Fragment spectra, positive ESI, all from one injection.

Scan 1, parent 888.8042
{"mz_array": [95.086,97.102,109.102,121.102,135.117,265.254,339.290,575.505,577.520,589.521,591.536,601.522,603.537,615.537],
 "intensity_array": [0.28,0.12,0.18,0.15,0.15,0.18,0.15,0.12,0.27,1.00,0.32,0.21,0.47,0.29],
 "annotation": ["C7H11+","C7H13+","C8H13+","C9H13+","C10H15+","C18H33O+","C21H39O3+","C37H67O4+","C37H69O4+","C38H69O4+","C38H71O4+","C39H69O4+","C39H71O4+","C40H71O4+"]}
Annotation: Lipid: TG 53:3 (C56H102O6, [M+NH4]+). Retention time: 28.1 min.

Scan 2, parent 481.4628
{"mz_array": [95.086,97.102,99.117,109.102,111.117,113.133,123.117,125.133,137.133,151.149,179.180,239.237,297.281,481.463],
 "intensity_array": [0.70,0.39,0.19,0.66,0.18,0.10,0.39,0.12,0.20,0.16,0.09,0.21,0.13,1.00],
 "annotation": ["C7H11+","C7H13+","C7H15+","C8H13+","C8H15+","C8H17+","C9H15+","C9H17+","C10H17+","C11H19+","C13H23+","C16H31O+","C19H37O2+","C31H61O3+ (precursor)"]}
Annotation: Formula only (level 4): C31H60O3, [M+H]+. Retention time: 28.1 min.

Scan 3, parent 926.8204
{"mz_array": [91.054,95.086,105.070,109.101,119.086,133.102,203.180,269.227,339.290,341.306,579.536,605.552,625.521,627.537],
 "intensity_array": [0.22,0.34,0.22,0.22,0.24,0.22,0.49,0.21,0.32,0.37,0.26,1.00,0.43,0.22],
 "annotation": ["C7H7+","C7H11+","C8H9+","C8H13+","C9H11+","C10H13+","C15H23+","C20H29+","C21H39O3+","C21H41O3+","C37H71O4+","C39H73O4+","C41H69O4+","C41H71O4+"]}
Annotation: Level 3: TG 56:5 | C59H104O6 | [M+NH4]+. Only the total of carbons and double bonds is known. Retention time: 28.1 min.

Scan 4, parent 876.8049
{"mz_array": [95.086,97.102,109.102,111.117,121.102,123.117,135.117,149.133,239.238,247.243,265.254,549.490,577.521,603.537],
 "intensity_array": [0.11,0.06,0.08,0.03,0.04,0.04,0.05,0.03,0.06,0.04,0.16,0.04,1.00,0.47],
 "annotation": ["C7H11+","C7H13+","C8H13+","","","C9H15+","C10H15+","","C16H31O+","C18H31+","C18H33O+","","C37H69O4+","C39H71O4+"]}
Annotation: [M+NH4]+ of TG 52:2, C55H102O6 (rule-based lipid annotation). Retention time: 28.1 min.

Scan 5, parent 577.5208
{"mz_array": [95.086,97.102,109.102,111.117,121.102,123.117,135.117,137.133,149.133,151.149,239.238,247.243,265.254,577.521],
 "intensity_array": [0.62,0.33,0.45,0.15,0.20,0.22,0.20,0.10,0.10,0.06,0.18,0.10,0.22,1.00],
 "annotation": ["C7H11+","C7H13+","C8H13+","C8H15+","C9H13+","C9H15+","C10H15+","C10H17+","C11H17+","C11H19+","C16H31O+","C18H31+","C18H33O+","C37H69O4+ (precursor)"]}
Annotation: Ion formula C37H69O4+; adduct and structure open. Retention time: 28.2 min.

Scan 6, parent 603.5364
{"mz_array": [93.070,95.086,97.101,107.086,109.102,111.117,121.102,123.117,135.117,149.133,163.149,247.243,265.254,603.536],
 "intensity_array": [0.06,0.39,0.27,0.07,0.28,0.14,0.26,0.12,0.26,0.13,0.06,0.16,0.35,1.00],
 "annotation": ["C7H9+","C7H11+","C7H13+","C8H11+","C8H13+","C8H15+","C9H13+","C9H15+","C10H15+","C11H17+","C12H19+","C18H31+","C18H33O+","C39H71O4+ (precursor)"]}
Annotation: Ion formula C39H71O4+; adduct and structure open. Likely class: Glycerolipids. Retention time: 28.2 min.

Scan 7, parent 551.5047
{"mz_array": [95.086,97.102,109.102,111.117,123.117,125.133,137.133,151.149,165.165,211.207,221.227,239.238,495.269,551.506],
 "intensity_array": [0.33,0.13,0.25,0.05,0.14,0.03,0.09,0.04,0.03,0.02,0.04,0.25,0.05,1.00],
 "annotation": ["C7H11+","C7H13+","C8H13+","C8H15+","C9H15+","C9H17+","C10H17+","C11H19+","C12H21+","C14H27O+","C16H29+","C16H31O+","","C35H67O4+ (precursor)"]}
Annotation: Ion formula C35H67O4+; adduct and structure open. Retention time: 28.2 min.

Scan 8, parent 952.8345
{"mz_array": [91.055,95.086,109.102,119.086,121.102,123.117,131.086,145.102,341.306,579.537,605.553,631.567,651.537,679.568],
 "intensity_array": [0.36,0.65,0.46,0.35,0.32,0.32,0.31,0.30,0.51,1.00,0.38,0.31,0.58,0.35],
 "annotation": ["C7H7+","C7H11+","C8H13+","C9H11+","C9H13+","C9H15+","C10H11+","C11H13+","C21H41O3+","C37H71O4+","C39H73O4+","C41H75O4+","C43H71O4+","C45H75O4+"]}
Annotation: Ion formula C61H110NO6+; adduct and structure open. Retention time: 28.2 min.

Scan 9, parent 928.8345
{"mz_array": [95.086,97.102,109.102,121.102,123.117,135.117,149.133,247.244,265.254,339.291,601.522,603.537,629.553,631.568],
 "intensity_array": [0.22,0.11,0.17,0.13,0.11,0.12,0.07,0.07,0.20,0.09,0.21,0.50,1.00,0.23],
 "annotation": ["C7H11+","C7H13+","C8H13+","C9H13+","C9H15+","C10H15+","C11H17+","C18H31+","C18H33O+","C21H39O3+","C39H69O4+","C39H71O4+","C41H73O4+","C41H75O4+"]}
Annotation: triacylglycerol; TG 56:4; C59H106O6; [M+NH4]+. Retention time: 28.3 min.

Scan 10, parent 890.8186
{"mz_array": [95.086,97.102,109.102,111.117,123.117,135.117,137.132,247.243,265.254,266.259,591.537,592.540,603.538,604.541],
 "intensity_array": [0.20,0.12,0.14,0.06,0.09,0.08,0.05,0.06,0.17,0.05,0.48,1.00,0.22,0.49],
 "annotation": ["C7H11+","C7H13+","C8H13+","C8H15+","C9H15+","C10H15+","C10H17+","C18H31+","C18H33O+","","C38H71O4+","","C39H71O4+",""]}
Annotation: triacylglycerol; TG 53:2; C56H104O6; [M+NH4]+. Retention time: 28.3 min.

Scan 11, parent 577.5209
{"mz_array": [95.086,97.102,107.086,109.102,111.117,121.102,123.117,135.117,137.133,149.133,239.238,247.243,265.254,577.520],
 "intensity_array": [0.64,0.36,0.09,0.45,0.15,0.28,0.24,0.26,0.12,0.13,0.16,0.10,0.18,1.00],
 "annotation": ["C7H11+","C7H13+","C8H11+","C8H13+","C8H15+","C9H13+","C9H15+","C10H15+","C10H17+","C11H17+","C16H31O+","C18H31+","C18H33O+","C37H69O4+ (precursor)"]}
Annotation: Ion formula C37H69O4+; adduct and structure open. Retention time: 28.3 min.

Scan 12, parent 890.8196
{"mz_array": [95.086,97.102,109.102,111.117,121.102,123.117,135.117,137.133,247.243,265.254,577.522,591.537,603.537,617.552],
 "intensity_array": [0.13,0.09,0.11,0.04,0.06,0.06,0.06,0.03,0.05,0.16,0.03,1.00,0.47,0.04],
 "annotation": ["C7H11+","C7H13+","C8H13+","C8H15+","C9H13+","C9H15+","C10H15+","","C18H31+","C18H33O+","","C38H71O4+","C39H71O4+",""]}
Annotation: Lipid: TG 53:2 (C56H104O6, [M+NH4]+). Retention time: 28.3 min.

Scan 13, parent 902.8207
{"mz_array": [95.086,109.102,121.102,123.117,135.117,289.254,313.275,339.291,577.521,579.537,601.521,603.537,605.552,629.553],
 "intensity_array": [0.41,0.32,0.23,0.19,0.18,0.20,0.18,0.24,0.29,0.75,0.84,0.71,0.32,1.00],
 "annotation": ["C7H11+","C8H13+","C9H13+","C9H15+","C10H15+","C20H33O+","C19H37O3+","C21H39O3+","C37H69O4+","C37H71O4+","C39H69O4+","C39H71O4+","C39H73O4+","C41H73O4+"]}
Annotation: Level 3: TG 54:3 | C57H104O6 | [M+NH4]+. Retention time: 28.4 min.

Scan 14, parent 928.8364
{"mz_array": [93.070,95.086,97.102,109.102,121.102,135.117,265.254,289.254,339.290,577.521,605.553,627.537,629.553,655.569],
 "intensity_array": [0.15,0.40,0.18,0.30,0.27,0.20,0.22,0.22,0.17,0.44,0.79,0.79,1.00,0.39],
 "annotation": ["C7H9+","C7H11+","C7H13+","C8H13+","C9H13+","C10H15+","C18H33O+","C20H33O+","C21H39O3+","C37H69O4+","C39H73O4+","C41H71O4+","C41H73O4+","C43H75O4+"]}
Annotation: [M+NH4]+ of TG 56:4, C59H106O6 (rule-based lipid annotation). Retention time: 28.4 min.

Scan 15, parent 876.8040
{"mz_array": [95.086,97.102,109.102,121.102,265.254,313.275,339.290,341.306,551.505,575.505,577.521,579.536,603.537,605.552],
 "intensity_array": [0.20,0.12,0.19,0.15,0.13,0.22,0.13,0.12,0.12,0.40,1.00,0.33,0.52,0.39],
 "annotation": ["C7H11+","C7H13+","C8H13+","C9H13+","C18H33O+","C19H37O3+","C21H39O3+","C21H41O3+","C35H67O4+","C37H67O4+","C37H69O4+","C37H71O4+","C39H71O4+","C39H73O4+"]}
Annotation: Lipid: TG 52:2 (C55H102O6, [M+NH4]+). Retention time: 28.4 min.

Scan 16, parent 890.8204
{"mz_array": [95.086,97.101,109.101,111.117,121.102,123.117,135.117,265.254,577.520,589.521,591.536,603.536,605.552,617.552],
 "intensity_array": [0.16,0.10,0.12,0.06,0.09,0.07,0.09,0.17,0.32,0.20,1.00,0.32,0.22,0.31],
 "annotation": ["C7H11+","C7H13+","C8H13+","C8H15+","C9H13+","C9H15+","C10H15+","C18H33O+","C37H69O4+","C38H69O4+","C38H71O4+","C39H71O4+","C39H73O4+","C40H73O4+"]}
Annotation: Level 3: TG 53:2 | C56H104O6 | [M+NH4]+. Retention time: 28.5 min.

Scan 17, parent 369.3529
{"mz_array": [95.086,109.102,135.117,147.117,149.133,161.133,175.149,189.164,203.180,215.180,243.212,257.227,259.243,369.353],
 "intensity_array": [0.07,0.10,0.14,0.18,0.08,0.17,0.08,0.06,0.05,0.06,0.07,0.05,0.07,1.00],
 "annotation": ["C7H11+","C8H13+","C10H15+","C11H15+","C11H17+","C12H17+","C13H19+","C14H21+","C15H23+","C16H23+","C18H27+","C19H29+","C19H31+","C27H45+ (precursor)"]}
Annotation: Ion formula C27H45+; adduct and structure open. Retention time: 28.5 min.

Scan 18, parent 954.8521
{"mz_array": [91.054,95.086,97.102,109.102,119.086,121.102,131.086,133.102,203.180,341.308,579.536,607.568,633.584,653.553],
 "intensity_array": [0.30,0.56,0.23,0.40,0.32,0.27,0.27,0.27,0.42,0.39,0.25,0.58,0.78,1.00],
 "annotation": ["C7H7+","C7H11+","C7H13+","C8H13+","C9H11+","C9H13+","C10H11+","C10H13+","C15H23+","C24H39N+•","C37H71O4+","C39H75O4+","C41H77O4+","C43H73O4+"]}
Annotation: Ion formula C61H112NO6+; adduct and structure open. Retention time: 28.5 min.

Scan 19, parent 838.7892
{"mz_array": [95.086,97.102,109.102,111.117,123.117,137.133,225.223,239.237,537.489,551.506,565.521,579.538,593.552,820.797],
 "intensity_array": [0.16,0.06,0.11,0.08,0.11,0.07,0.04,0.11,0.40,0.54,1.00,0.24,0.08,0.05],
 "annotation": ["C7H11+","C7H13+","C8H13+","C8H15+","C9H15+","C10H17+","","C16H31O+","C34H65O4+","C35H67O4+","C36H69O4+","C37H71O4+","C38H73O4+",""]}
Annotation: Level 3: TG 49:0 | C52H100O6 | [M+NH4]+. Retention time: 28.5 min.

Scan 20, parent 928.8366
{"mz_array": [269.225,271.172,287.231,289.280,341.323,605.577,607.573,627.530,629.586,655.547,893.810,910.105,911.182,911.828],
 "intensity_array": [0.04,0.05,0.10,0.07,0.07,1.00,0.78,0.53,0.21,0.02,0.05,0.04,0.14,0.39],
 "annotation": ["","","","","","","C42H73NO+•","","","","","","",""]}
Annotation: Ion formula C59H110NO6+; adduct and structure open. Retention time: 28.6 min.

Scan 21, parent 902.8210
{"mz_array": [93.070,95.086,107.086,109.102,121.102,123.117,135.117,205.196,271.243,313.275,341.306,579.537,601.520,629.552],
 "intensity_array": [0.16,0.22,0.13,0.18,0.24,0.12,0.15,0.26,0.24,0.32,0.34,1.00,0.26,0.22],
 "annotation": ["C7H9+","C7H11+","C8H11+","C8H13+","C9H13+","C9H15+","C10H15+","C15H25+","C20H31+","C19H37O3+","C21H41O3+","C37H71O4+","C39H69O4+","C41H73O4+"]}
Annotation: triacylglycerol; TG 54:3; C57H104O6; [M+NH4]+. Only the total of carbons and double bonds is known. Retention time: 28.6 min.

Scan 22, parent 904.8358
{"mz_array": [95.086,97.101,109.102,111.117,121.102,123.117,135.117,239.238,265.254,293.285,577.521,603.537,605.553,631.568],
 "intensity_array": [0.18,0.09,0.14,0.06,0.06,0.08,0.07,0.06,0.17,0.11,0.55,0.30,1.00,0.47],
 "annotation": ["C7H11+","C7H13+","C8H13+","C8H15+","C9H13+","C9H15+","C10H15+","C16H31O+","C18H33O+","C20H37O+","C37H69O4+","C39H71O4+","C39H73O4+","C41H75O4+"]}
Annotation: Level 3: TG 54:2 | C57H106O6 | [M+NH4]+. Retention time: 28.6 min.

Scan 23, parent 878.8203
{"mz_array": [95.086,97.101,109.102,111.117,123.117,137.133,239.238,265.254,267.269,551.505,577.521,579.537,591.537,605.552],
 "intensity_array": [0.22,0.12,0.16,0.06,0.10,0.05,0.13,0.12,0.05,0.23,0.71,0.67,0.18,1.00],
 "annotation": ["C7H11+","C7H13+","C8H13+","C8H15+","C9H15+","C10H17+","C16H31O+","C18H33O+","C18H35O+","C35H67O4+","C37H69O4+","C37H71O4+","C38H71O4+","C39H73O4+"]}
Annotation: triacylglycerol; TG 52:1; C55H104O6; [M+NH4]+. Retention time: 28.6 min.

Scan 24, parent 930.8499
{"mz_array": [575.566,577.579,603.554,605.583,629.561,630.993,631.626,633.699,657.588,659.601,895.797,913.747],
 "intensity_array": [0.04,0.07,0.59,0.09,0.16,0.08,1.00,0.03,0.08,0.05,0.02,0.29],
 "annotation": ["","","","","","","","","","C43H79O4+","",""]}
Annotation: Ion formula C59H112NO6+; adduct and structure open. Retention time: 28.6 min.

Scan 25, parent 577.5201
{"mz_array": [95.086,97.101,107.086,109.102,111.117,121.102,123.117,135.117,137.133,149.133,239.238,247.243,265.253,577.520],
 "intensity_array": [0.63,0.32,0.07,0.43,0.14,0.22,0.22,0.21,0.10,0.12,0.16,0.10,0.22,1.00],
 "annotation": ["C7H11+","C7H13+","C8H11+","C8H13+","C8H15+","C9H13+","C9H15+","C10H15+","C10H17+","C11H17+","C16H31O+","C18H31+","C18H33O+","C37H69O4+ (precursor)"]}
Annotation: Ion formula C37H69O4+; adduct and structure open. Retention time: 28.7 min.

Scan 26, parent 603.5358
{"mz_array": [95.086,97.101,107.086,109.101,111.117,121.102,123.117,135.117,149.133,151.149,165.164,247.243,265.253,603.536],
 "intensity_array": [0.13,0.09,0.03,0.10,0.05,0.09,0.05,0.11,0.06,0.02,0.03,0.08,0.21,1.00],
 "annotation": ["C7H11+","C7H13+","C8H11+","C8H13+","C8H15+","C9H13+","C9H15+","C10H15+","C11H17+","C11H19+","C12H21+","C18H31+","C18H33O+","C39H71O4+ (precursor)"]}
Annotation: Ion formula C39H71O4+; adduct and structure open. Retention time: 28.7 min.

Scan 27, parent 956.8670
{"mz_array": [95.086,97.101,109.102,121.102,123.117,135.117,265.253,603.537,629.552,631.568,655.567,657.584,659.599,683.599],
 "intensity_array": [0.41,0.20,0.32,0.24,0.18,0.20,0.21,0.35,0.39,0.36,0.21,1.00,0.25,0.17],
 "annotation": ["C7H11+","C7H13+","C8H13+","C9H13+","C9H15+","C10H15+","C18H33O+","C39H71O4+","C41H73O4+","C41H75O4+","C43H75O4+","C43H77O4+","C43H79O4+","C45H79O4+"]}
Annotation: [M+NH4]+ of TG 58:4, C61H110O6 (rule-based lipid annotation). Retention time: 28.7 min.

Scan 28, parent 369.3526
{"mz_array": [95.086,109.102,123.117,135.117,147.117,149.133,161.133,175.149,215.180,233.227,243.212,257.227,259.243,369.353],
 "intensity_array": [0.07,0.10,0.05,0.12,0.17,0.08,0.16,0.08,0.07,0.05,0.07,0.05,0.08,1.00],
 "annotation": ["C7H11+","C8H13+","C9H15+","C10H15+","C11H15+","C11H17+","C12H17+","C13H19+","C16H23+","C17H29+","C18H27+","C19H29+","C19H31+","C27H45+ (precursor)"]}
Annotation: Ion formula C27H45+; adduct and structure open. Retention time: 28.8 min.

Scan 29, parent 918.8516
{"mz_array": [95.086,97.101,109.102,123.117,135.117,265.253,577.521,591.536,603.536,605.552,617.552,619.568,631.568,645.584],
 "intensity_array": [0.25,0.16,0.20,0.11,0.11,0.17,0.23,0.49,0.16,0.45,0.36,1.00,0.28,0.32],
 "annotation": ["C7H11+","C7H13+","C8H13+","C9H15+","C10H15+","C18H33O+","C37H69O4+","C38H71O4+","C39H71O4+","C39H73O4+","C40H73O4+","C40H75O4+","C41H75O4+","C42H77O4+"]}
Annotation: Lipid: TG 55:2 (C58H108O6, [M+NH4]+). Sum composition; the individual chains are not resolved. Retention time: 28.8 min.

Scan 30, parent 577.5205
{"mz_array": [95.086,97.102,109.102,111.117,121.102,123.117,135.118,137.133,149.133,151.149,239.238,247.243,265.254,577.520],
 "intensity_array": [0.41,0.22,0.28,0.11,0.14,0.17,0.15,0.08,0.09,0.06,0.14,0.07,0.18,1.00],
 "annotation": ["C7H11+","C7H13+","C8H13+","C8H15+","C9H13+","C9H15+","C10H15+","C10H17+","C11H17+","C11H19+","C16H31O+","C18H31+","C18H33O+","C37H69O4+ (precursor)"]}
Annotation: Ion formula C37H69O4+; adduct and structure open. Retention time: 28.8 min.

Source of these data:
Species: Homo sapiens
Mass spectrometer: LTQ Orbitrap Velos
Treatment: SARS-CoV-2 infection (USA-WA1/2020)
Material: cells
Strain: HEK293T-ACE2
Time: 24 h
Dataset: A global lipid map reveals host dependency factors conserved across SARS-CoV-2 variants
